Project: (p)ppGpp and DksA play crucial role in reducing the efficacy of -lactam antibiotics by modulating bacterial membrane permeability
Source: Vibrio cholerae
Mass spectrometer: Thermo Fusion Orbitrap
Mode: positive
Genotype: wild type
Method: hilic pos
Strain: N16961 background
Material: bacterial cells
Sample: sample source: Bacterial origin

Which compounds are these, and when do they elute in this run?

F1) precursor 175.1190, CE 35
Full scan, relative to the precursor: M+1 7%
0-5%: 72.0811 [C4H10N+], 100.0759, 112.0873 [C5H10N3+ (CH5NO2 lost)] | 5-30%: 60.0560, 116.0712 [C5H10NO2+ from *CCCC(N)C(=O)O], 130.0979 [C5H12N3O+ (CH3NO lost)], 158.0926 [C6H12N3O2+ (NH3 lost)], 175.1194 [C6H15N4O2+ (precursor)] | 30-100%: 70.0655 [C4H8N+]
Which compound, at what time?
Neutral formula C6H14N4O2 ([M+H]+); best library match Arginine, SMILES N=C(N)NCCCC(N)C(=O)O. Retention time: 8.63 min.

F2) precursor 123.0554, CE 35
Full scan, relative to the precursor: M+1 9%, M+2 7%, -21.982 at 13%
5-30%: 53.0386 [C4H5+ (C2H2N2O lost)], 68.0461, 78.0339 [C5H4N+ (CH3NO lost)], 82.9429, 96.0447 [C5H6NO+ (HCN lost)] | 30-100%: 80.0499 [C5H6N+ (HNCO lost)], 123.0557 [C6H7N2O+ (precursor)]
Identity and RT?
Level 2: Nicotinamide | C6H6N2O | [M+H]+ | NC(=O)c1cccnc1. Retention time: 14.33 min.

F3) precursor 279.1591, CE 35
0-5%: 60.0528, 121.0286, 121.0862, 130.8648, 173.0520, 191.8176, 251.1239 | 5-30%: 57.0702 [C4H9+], 71.0858 [C5H11+], 85.1015 [C6H13+], 103.0759 [C5H11O2+], 104.0790, 201.0468, 219.0576 | 30-100%: 59.0495 [C3H7O+], 149.0239 [C8H5O3+]
What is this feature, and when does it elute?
Ion formula C16H23O4+; adduct and structure open. Retention time: 8.90 min.
Possible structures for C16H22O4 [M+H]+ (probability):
- Octyl hydrogen phthalate, CCCCCCCCOC(=O)c1ccccc1C(=O)O (0.15)
- Diisobutyl phthalate, CC(C)COC(=O)c1ccccc1C(=O)OCC(C)C (0.07)
- Dibutyl phthalate, CCCCOC(=O)c1ccccc1C(=O)OCCCC (0.05)
- none of these (0.73)

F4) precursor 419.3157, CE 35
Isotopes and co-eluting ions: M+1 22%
0-5%: 55.0541 [C4H7+] | 5-30%: 57.0702 [C4H9+], 57.0715, 102.9940, 112.8961, 176.8756, 274.0967 | 30-100%: 71.0860 [C5H11+], 85.1015 [C6H13+], 149.0238 [C8H5O3+]
Annotation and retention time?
Precursor ion composition C26H43O4+; no structure assigned. Retention time: 13.51 min.

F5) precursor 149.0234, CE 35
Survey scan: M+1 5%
5-30%: 56.9852 | 30-100%: 56.9647, 65.0387 [C5H5+ (C3O3 lost)], 69.9415, 149.0239 [C8H5O3+ (precursor)]
Which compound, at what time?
Ion formula C8H5O3+; adduct and structure open. May be an in-source fragment. Retention time: 8.56 min.

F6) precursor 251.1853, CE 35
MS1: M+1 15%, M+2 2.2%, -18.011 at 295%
0-5%: 87.9676, 101.9695, 134.8555, 167.8408, 238.2789 | 5-30%: 57.0337 [C3H5O+], 94.9298, 112.8962, 117.0916 [C6H13O2+], 126.1557, 134.9316, 144.9659, 176.8759 | 30-100%: 59.0495 [C3H7O+]
Identity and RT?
Ion formula C12H27O5+; adduct and structure open. This ion alone may not settle the call. Retention time: 10.77 min.

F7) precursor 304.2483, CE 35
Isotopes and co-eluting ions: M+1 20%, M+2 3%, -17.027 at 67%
0-5%: 57.9740, 71.0492, 83.0857, 112.8960, 114.8933, 225.2075, 227.9529, 269.8050 | 5-30%: 55.0545 [C4H7+], 199.1699 [C12H23O2+] | 30-100%: 69.0703 [C5H9+], 111.1173 [C8H15+]
What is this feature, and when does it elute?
Ion formula C16H34NO4+; adduct and structure open. Retention time: 16.87 min.

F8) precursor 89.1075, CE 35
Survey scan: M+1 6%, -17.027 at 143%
30-100%: 72.0811 [C4H10N+ (NH3 lost)]
Which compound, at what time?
[M+H]+ of C4H12N2: Putrescine, NCCCCN. Retention time: 9.23 min.
Possible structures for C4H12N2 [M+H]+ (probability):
- Putrescine, NCCCCN (0.91)
- none of these (0.09)

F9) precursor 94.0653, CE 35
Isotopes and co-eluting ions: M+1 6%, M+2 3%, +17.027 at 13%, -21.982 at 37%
0-5%: 52.9005, 53.0387 [C4H5+ (C2H3N lost)], 66.9246, 78.0342 [C5H4N+ (CH4 lost)], 79.0419 [C5H5N+•] | 30-100%: 94.0656 [C6H8N+ (precursor)]
Which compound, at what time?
Ion formula C6H8N+; adduct and structure open. Retention time: 13.30 min.

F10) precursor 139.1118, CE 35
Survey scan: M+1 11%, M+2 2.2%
5-30%: 79.0544 [C6H7+ (C3H8O lost)], 83.0494 [C5H7O+ (C4H8 lost)], 93.0703 [C7H9+ (C2H6O lost)], 94.9298, 95.0493 [C6H7O+ (C3H8 lost)], 97.0651 [C6H9O+ (C3H6 lost)], 121.0399 | 30-100%: 69.0339 [C4H5O+ (C5H10 lost)], 139.1123 [C9H15O+ (precursor)]
Which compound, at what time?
Ion formula C9H15O+; adduct and structure open. Class: Organooxygen compounds. Retention time: 16.95 min.

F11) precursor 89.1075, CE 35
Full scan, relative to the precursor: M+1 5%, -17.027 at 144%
30-100%: 72.0812 [C4H10N+ (NH3 lost)]
Which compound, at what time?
Ion C4H13N2+, likely [M+H]+ of C4H12N2; structure open. Retention time: 8.26 min.
Possible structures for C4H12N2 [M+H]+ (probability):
- Putrescine, NCCCCN (0.15)
- 1,1-Dimethylethylenediamine, CN(C)CCN (0.04)
- N-Ethylethylenediamine, CCNCCN (0.04)
- none of these (0.77)

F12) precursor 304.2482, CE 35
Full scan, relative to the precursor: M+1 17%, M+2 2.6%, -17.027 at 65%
0-5%: 54.0486, 64.0720, 101.9639, 112.8960, 165.7990, 300.0185 | 5-30%: 199.1698 [C12H23O2+] | 30-100%: 69.0703 [C5H9+], 111.1173 [C8H15+]
Identity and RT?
[M+NH4]+ of C16H30O4: 2,2,4-Trimethyl-1,3-pentadienol diisobutyrate, CC(C)C(=O)OCC(C)(C)C(OC(=O)C(C)C)C(C)C. Retention time: 15.29 min.
Possible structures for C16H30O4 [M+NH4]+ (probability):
- 2,2,4-Trimethyl-1,3-pentadienol diisobutyrate, CC(C)C(=O)OCC(C)(C)C(OC(=O)C(C)C)C(C)C (0.90)
- none of these (0.10)

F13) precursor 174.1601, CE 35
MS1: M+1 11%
5-30%: 58.0654 [C3H8N+], 61.9144, 77.9989, 86.9936, 136.9198, 153.1559, 157.1338 [C8H17N2O+ (NH3 lost)], 174.1607 [C8H20N3O+ (precursor)] | 30-100%: 100.0762 [C5H10NO+ (C3H10N2 lost)]
Identity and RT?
Ion C8H20N3O+, likely [M+H]+ of C8H19N3O; structure open. Class: Carboxylic acids and derivatives. Retention time: 13.08 min.
Possible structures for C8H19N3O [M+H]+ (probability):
- N-[3-(3-aminopropylamino)propyl]acetamide, CC(=O)NCCCNCCCN (0.62)
- none of these (0.38)

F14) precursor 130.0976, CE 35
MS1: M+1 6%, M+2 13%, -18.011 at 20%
0-5%: 57.0701, 60.0559, 84.0811, 130.0977 [C5H12N3O+ (precursor)] | 5-30%: 71.0496 [C4H7O+ (CH5N3 lost)], 112.0875 [C5H10N3+ (H2O lost)] | 30-100%: 70.0655 [C4H8N+ (CH4N2O lost)]
Identity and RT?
Ion formula C5H12N3O+; adduct and structure open. May be an in-source fragment. Retention time: 8.59 min.

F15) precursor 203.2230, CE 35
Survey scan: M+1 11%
0-5%: 135.9560, 187.0728, 203.2245 [C10H27N4+ (precursor)] | 5-30%: 58.0653 [C3H8N+], 72.0811 [C4H10N+] | 30-100%: 84.0812 [C5H10N+], 112.1126, 129.1391 [C7H17N2+ from *CCCCNCCCN]
What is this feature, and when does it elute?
Putatively Spermine (C10H26N4, [M+H]+): NCCCNCCCCNCCCN. Retention time: 9.32 min.
